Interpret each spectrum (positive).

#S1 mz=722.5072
184.0726 66 C5H15NO4P+
313.2742 61 C19H37O3+
335.2584 120 C21H35O3+
359.2575 247 C23H35O3+
364.2606 175 C18H39NO4P+
557.4903 61 C37H65O3+ (C4H8NO4P lost)
579.5322 999 C37H71O4+ (C4H2NO3P lost)
581.4935 71 C39H65O3+ (C2H8NO4P lost)
698.5129 348
722.5108 514 precursor
Result: Composition C41H73NO7P+; not identified further. Class: Glycerophospholipids. Confidence 0.97. Elutes at 381 s.

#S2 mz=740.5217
313.2746 155 C19H37O3+
575.5027 153 C37H67O4+ (C4H8NO4P lost)
599.5013 999 C39H67O4+ (C2H8NO4P lost)
740.5204 602 precursor
Result: phosphatidylethanolamine; PE 36:4; C41H74NO8P; [M+H]+. Elutes at 383 s.

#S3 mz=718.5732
184.0725 399 C5H15NO4P+
264.2694 27 C18H34N+
339.2874 18
548.5350 90
576.5046 16
577.5101 42
601.5167 384 C39H69O4+ (CH12NO3P lost)
603.5314 30
625.5175 122 C34H74O7P+ (C6H7N lost)
718.5723 999 precursor
Result: Level 3: PC O-32:1 | C40H80NO7P | [M+H]+. Elutes at 391 s.

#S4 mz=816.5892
184.0728 309 C5H15NO4P+
550.3290 7
675.5284 29
758.5688 89
772.5839 308
814.0061 9
816.5884 999 precursor
Result: Level 3: PC O-40:8 | C48H82NO7P | [M+H]+. Elutes at 392 s.

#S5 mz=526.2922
159.1154 24
311.2394 47
385.2737 759 C25H37O3+ (C2H8NO4P lost)
465.2412 60 C25H38O6P+ (C2H7NO lost)
508.2801 999 C27H43NO6P+ (H2O lost)
526.2906 379 precursor
Result: lysophosphatidylethanolamine; LPE 22:6; C27H44NO7P; [M+H]+. The chain is known only by its carbons and double bonds. Elutes at 395 s.

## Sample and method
Organism: Rattus norvegicus
Preparation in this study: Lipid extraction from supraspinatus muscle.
Sample metadata: material: supraspinatus muscle; time: 0 days after surgery; setting: right shoulder; health: rotator cuff tear
Project: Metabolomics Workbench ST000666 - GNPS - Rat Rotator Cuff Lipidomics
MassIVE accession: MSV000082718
